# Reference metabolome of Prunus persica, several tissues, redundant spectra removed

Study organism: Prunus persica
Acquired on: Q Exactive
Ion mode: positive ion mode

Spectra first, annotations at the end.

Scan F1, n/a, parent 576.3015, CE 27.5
TOP: 105.0701 [C8H9+]	199.1478 [C15H19+]	217.1585 [C15H21O+]. HIGH: 69.0342 [C4H5O+]	71.0497 [C4H7O+]	85.0289 [C4H5O2+]	97.0287 [C5H5O2+]	107.0858 [C8H11+]	119.0856 [C9H11+]	143.0854 [C11H11+]	145.1011 [C11H13+]	157.1009 [C12H13+]. MID: 81.0340 [C5H5O+]	81.0704 [C6H9+]	91.0546 [C7H7+]	93.0702 [C7H9+]	95.0495 [C6H7O+]	95.0855 [C7H11+]	97.0650 [C6H9O+]	105.0338 [C7H5O+]	109.0288 [C6H5O2+]	119.0491 [C8H7O+]	127.0389 [C6H7O3+]	131.0854 [C10H11+]	133.1011 [C10H13+]	145.0492 [C6H9O4+]	147.0437 [C9H7O2+]	159.1167 [C12H15+].
Scan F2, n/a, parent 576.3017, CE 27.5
TOP: 105.0701 [C8H9+]	199.1479 [C15H19+]	217.1585 [C15H21O+]. HIGH: 85.0289 [C4H5O2+]	119.0857 [C9H11+]	143.0855 [C11H11+]	145.1011 [C11H13+]	157.1011 [C12H13+]. MID: 61.0291 [C2H5O2+]	69.0341 [C4H5O+]	71.0498 [C4H7O+]	81.0340 [C5H5O+]	81.0705 [C6H9+]	91.0547 [C7H7+]	93.0702 [C7H9+]	97.0287 [C5H5O2+]	105.0338 [C7H5O+]	107.0859 [C8H11+]	109.0286 [C6H5O2+]	119.0494 [C8H7O+]	127.0390 [C6H7O3+]	131.0855 [C10H11+]	133.1012 [C10H13+]	142.0779	145.0492 [C6H9O4+]	147.0443 [C9H7O2+]	159.1165 [C12H15+]	163.0597 [C6H11O5+].
Scan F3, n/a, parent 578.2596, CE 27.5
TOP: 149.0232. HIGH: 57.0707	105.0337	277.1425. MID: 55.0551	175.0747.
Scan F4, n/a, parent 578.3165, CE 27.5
TOP: 85.0289 [C4H5O2+]	105.0701 [C8H9+]	119.0855 [C9H11+]	145.1010 [C11H13+]. HIGH: 67.0549 [C5H7+]	69.0342 [C4H5O+]	79.0547 [C6H7+]	81.0703 [C6H9+]	91.0546 [C7H7+]	93.0702 [C7H9+]	95.0858 [C7H11+]	97.0285 [C5H5O2+]	107.0857 [C8H11+]	109.1014 [C8H13+]	117.0699 [C9H9+]	131.0853 [C10H11+]	133.1011 [C10H13+]	159.1166 [C12H15+]	201.1635 [C15H21+]. MID: 69.0705 [C5H9+]	121.1011 [C9H13+]	127.0389 [C6H7O3+]	137.0961 [C9H13O+]	145.0494 [C6H9O4+]	173.1319 [C13H17+]	175.1481 [C13H19+]	180.0875 [C6H14NO5+]	219.1738 [C15H23O+].
Scan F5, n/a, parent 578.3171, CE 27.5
TOP: 85.0289 [C4H5O2+]	105.0701 [C8H9+]	145.1010 [C11H13+]	201.1636 [C15H21+]. HIGH: 69.0341 [C4H5O+]	81.0704 [C6H9+]	91.0546 [C7H7+]	93.0702 [C7H9+]	95.0858 [C7H11+]	97.0287 [C5H5O2+]	107.0858 [C8H11+]	109.1014 [C8H13+]	119.0856 [C9H11+]	127.0389 [C6H7O3+]	131.0854 [C10H11+]	133.1011 [C10H13+]	145.0494 [C6H9O4+]	159.1166 [C12H15+]	173.1322 [C13H17+]	219.1739 [C15H23O+]. MID: 67.0548 [C5H7+]	69.0705 [C5H9+]	79.0547 [C6H7+]	81.0340 [C5H5O+]	105.0338 [C7H5O+]	121.1011 [C9H13+]	161.1320 [C12H17+]	219.1383 [C14H19O2+].
Scan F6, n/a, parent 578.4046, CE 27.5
TOP: 67.0549 [C5H7+]	79.0547 [C6H7+]	81.0704 [C6H9+]	93.0702 [C7H9+]	95.0858 [C7H11+]	135.1167 [C10H15+]	163.1114 [C11H15O+]	227.1274 [C12H19O4+]	335.2573 [C21H35O3+]	543.3671 [C33H51O6+ (H2O + NH3 lost)]. HIGH: 55.0550 [C4H7+]	57.0342 [C3H5O+]	69.0705 [C5H9+]	83.0859 [C6H11+]	91.0546 [C7H7+]	105.0702 [C8H9+]	107.0857 [C8H11+]	109.1014 [C8H13+]	117.0698 [C9H9+]	119.0856 [C9H11+]	121.1012 [C9H13+]	145.1011 [C11H13+]	283.1532. MID: 95.0493 [C6H7O+]	97.0651 [C6H9O+]	107.0493 [C7H7O+]	133.1006 [C10H13+]	181.1223 [C11H17O2+].
Scan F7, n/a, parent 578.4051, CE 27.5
TOP: 67.0550 [C5H7+]	79.0548 [C6H7+]	81.0704 [C6H9+]	93.0703 [C7H9+]	95.0859 [C7H11+]	107.0859 [C8H11+]	135.1169 [C10H15+]	145.1011 [C11H13+]	163.1115 [C11H15O+]	227.1275 [C12H19O4+]	283.1534 [C15H23O5+]	335.2576 [C21H35O3+]	543.3679 [C33H51O6+ (H2O + NH3 lost)]. HIGH: 55.0551 [C4H7+]	57.0343 [C3H5O+]	69.0705 [C5H9+]	83.0861 [C6H11+]	91.0546 [C7H7+]	95.0497 [C6H7O+]	105.0702 [C8H9+]	107.0496 [C7H7O+]	109.1014 [C8H13+]	117.0700 [C9H9+]	119.0859 [C9H11+]	121.1013 [C9H13+]. MID: 97.0652 [C6H9O+]	121.0652 [C8H9O+]	181.1221 [C11H17O2+].
Scan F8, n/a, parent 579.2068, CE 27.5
TOP: 167.0700 [C9H11O3+]. HIGH: 173.0594 [C11H9O2+]	181.0491 [C9H9O4+]	579.2059 [C28H35O13+ (precursor)]. MID: 117.0699 [C9H9+]	123.0441 [C7H7O2+]	145.0646 [C10H9O+]	145.1010 [C11H13+]	201.1633 [C15H21+]	387.1428 [C21H23O7+]	417.1564 [C22H25O8+].

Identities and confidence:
F1 (576.3015): Likely formula C27H42O12 ([M+NH4]+, ion C27H46NO12+).
F2 (576.3017): Likely formula C27H42O12 ([M+NH4]+, ion C27H46NO12+).
F3 (578.2596): Unassigned.
F4 (578.3165): Likely formula C27H44O12 ([M+NH4]+, ion C27H48NO12+). Estimated probability 0.94.
F5 (578.3171): Likely formula C27H44O12 ([M+NH4]+, ion C27H48NO12+). Estimated probability 0.96.
F6 (578.4046): Likely formula C33H52O7 ([M+NH4]+, ion C33H56NO7+).
F7 (578.4051): Likely formula C33H52O7 ([M+NH4]+, ion C33H56NO7+). Estimated probability 0.98.
F8 (579.2068): The ion is C28H35O13+. Estimated probability 1.00.
